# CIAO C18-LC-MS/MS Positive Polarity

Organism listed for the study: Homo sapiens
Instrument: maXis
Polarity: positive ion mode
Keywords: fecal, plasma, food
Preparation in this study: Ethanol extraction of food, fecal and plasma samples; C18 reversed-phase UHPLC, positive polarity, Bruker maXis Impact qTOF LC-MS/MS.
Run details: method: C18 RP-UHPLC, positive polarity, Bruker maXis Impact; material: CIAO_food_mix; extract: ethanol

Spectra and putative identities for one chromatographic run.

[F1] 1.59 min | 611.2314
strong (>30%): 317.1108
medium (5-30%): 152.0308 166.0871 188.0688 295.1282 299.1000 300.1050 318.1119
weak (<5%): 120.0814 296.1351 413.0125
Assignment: The ion is C28H36N4NaO10+.

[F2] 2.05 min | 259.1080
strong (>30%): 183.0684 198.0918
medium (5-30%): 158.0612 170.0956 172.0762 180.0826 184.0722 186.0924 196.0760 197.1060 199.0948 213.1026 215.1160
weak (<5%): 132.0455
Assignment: Ion C14H15N2O3+, likely [M+H]+ of C14H14N2O3; structure open.
Structure candidates for C14H14N2O3 [M+H]+, most likely first: 10% O=C(O)c1nc2ccccc2c(O)c1C1CCCN1; 90% not listed

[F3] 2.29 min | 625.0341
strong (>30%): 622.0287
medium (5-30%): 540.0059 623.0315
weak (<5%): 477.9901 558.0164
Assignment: No confident match or formula.

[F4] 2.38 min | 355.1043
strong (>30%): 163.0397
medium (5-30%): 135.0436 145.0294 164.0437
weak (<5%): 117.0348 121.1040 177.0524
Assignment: [M+H]+, C16H18O9, O=C(C=Cc1ccc(O)c(O)c1)OC1CC(O)(C(=O)O)CC(O)C1O, Chlorogenic Acid [level 2] The spectrum does not separate it from Cryptochlorogenic acid (O=C(C=Cc1ccc(O)c(O)c1)OC1C(O)CC(O)(C(=O)O)CC1O).

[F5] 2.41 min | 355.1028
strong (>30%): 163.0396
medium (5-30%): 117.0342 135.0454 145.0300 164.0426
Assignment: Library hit: Chlorogenic Acid; C16H18O9; [M+H]+; c1cc(O)c(O)cc1C=CC(=O)OC1CC(O)(C(=O)O)CC(O)C1O. The spectrum does not separate it from Cryptochlorogenic acid (O=C(C=Cc1ccc(O)c(O)c1)OC1C(O)CC(O)(C(=O)O)CC1O). Belongs to Organooxygen compounds.

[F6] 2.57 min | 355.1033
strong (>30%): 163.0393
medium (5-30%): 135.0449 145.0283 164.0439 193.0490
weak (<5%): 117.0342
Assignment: Level 2: Chlorogenic Acid | C16H18O9 | [M+H]+ | O=C(C=Cc1ccc(O)c(O)c1)OC1CC(O)(C(=O)O)CC(O)C1O Alternative with the same formula: Cryptochlorogenic acid (O=C(C=Cc1ccc(O)c(O)c1)OC1C(O)CC(O)(C(=O)O)CC1O).

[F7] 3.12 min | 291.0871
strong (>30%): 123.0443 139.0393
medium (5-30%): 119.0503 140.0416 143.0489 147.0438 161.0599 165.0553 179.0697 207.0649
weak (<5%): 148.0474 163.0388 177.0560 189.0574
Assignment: [M+H]+, C15H14O6, Oc1cc(O)c2c(c1)OC(c1ccc(O)c(O)c1)C(O)C2, epicatechin [level 2] Alternative with the same formula: 3`,4,4`,5,7-Pentahydroxyflavan (Oc1cc(O)c2c(c1)OC(c1ccc(O)c(O)c1)CC2O).

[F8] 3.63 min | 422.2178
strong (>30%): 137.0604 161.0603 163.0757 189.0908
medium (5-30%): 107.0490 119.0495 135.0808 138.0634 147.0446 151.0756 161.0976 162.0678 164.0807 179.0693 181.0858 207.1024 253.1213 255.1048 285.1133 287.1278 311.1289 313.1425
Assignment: Ion C22H32NO7+, likely [M+NH4]+ of C22H28O7; structure open.

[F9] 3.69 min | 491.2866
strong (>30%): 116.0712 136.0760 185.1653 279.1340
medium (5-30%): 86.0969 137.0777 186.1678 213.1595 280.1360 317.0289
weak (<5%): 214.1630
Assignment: Ion C25H39N4O6+, likely [M+H]+ of C25H38N4O6; structure open. Likely class: Polypeptides.
Structure candidates for C25H38N4O6 [M+H]+, most likely first: 8% CC(C)CC(N)C(=O)NC(C(=O)NC(Cc1ccc(O)cc1)C(=O)N1CCCC1C(=O)O)C(C)C (in silico); 3% CCC(C)C(N)C(=O)NC(C(=O)NC(Cc1ccc(O)cc1)C(=O)N1CCCC1C(=O)O)C(C)C (in silico); 89% not listed

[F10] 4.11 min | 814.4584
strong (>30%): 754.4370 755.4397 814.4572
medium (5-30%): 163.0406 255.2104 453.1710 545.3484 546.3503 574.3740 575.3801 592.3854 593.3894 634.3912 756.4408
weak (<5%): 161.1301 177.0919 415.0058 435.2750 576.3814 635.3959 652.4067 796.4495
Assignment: Not annotated.

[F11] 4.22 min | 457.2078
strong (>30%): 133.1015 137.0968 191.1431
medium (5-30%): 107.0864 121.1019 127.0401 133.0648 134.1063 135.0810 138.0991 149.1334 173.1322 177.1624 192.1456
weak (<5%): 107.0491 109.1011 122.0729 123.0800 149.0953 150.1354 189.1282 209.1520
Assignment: The ion is C22H33O10+.

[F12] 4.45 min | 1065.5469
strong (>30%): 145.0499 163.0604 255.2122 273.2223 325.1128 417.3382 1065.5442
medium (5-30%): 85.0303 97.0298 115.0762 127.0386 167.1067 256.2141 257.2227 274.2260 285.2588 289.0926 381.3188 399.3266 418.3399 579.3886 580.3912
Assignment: The ion is C51H85O23+.

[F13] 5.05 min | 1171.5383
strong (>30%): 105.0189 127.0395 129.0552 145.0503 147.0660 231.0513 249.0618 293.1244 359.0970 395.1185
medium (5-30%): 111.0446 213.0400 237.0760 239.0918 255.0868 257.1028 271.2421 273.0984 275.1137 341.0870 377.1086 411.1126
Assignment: The ion is C53H87O28+. Likely class: Prenol lipids.

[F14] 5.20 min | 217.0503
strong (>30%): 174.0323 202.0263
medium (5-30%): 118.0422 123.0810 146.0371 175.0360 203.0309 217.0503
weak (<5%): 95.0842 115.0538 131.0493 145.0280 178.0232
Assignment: C12H8O4, seen as [M+H]+. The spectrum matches Bergapten, COc1c2ccoc2cc2oc(=O)ccc12 (MSI level 2). Ambiguous: methoxsalen (COc1c2occc2cc2ccc(=O)oc12) fits too. Class: Phenylpropanoids and polyketides > Coumarins and derivatives.

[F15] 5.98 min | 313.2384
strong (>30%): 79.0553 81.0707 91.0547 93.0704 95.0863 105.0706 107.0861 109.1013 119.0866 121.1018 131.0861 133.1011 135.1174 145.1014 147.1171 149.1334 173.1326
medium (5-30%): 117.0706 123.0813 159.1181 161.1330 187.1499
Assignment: The ion is C18H33O4+.

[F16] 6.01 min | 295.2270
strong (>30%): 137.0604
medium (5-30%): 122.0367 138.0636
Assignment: Ion C18H31O3+, likely [M+H]+ of C18H30O3; structure open. Likely class: Phenols.
Structure candidates for C18H30O3 [M+H]+, most likely first: 9% 4-(3-hydroxyundecyl)-2-methoxyphenol, CCCCCCCCC(O)CCc1ccc(O)c(OC)c1 (in silico); 8% 4-(11-hydroxyundecyl)-2-methoxyphenol, COc1cc(CCCCCCCCCCCO)ccc1O; 7% 4-(5-hydroxy-3-methyldecyl)-2-methoxyphenol, CCCCCC(O)CC(C)CCc1ccc(O)c(OC)c1; 5% 4-[(3S,5S)-3-hydroxy-5-methyldecyl]-2-methoxyphenol, CCCCCC(C)CC(O)CCc1ccc(O)c(OC)c1; 71% not listed

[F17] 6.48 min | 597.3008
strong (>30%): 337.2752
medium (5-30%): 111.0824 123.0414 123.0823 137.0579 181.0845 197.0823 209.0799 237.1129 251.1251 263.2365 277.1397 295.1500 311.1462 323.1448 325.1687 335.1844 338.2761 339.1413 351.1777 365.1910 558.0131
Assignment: No annotation.

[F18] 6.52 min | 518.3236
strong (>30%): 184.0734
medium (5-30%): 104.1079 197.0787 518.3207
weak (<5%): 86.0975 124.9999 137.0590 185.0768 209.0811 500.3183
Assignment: Lipid: LPC 18:3 (C26H48NO7P, [M+H]+).

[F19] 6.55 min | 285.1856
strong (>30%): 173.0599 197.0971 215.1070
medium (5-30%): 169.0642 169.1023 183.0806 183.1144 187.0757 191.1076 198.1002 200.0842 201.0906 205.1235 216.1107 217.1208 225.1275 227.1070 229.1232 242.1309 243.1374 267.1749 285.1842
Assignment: The ion is C19H25O2+.

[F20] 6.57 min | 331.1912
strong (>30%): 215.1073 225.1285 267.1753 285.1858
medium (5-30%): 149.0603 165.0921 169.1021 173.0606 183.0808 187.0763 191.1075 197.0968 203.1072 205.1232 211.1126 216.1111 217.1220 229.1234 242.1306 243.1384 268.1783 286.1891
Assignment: [M+H]+ of carnosol (C20H26O4); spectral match. CC(C)c1cc2c(c(O)c1O)C13CCCC(C)(C)C1CC2OC3=O. Belongs to Lipids and lipid-like molecules / Prenol lipids.

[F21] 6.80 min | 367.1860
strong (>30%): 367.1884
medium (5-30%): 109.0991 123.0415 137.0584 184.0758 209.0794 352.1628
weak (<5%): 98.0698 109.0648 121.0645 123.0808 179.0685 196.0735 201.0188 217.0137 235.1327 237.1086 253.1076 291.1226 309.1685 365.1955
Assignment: No confident match or formula.

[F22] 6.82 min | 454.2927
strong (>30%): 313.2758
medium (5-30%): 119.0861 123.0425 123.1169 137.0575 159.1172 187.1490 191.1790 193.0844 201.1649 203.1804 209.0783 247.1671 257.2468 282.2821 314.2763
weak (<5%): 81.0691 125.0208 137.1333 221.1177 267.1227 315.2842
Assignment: [M+H]+ of LPE 16:0, C21H44NO7P (rule-based lipid annotation). The spectrum gives chain length, not branching or attachment site.

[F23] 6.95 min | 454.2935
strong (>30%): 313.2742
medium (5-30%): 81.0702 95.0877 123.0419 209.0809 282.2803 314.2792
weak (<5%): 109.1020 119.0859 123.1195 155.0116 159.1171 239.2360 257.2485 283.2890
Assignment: Fragments are those of a lysophosphatidylethanolamine. Mass fits LPE 16:0, C21H44NO7P, as [M+H]+.

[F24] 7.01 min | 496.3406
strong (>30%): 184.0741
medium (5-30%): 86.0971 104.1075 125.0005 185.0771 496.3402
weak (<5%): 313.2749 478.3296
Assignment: Lipid: LPC 16:0 (C24H50NO7P, [M+H]+).

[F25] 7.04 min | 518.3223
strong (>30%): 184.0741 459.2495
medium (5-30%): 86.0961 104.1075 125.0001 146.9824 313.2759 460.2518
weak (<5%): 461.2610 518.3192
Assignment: The ion is C24H50NNaO7P+. Likely class: Glycerophospholipids.
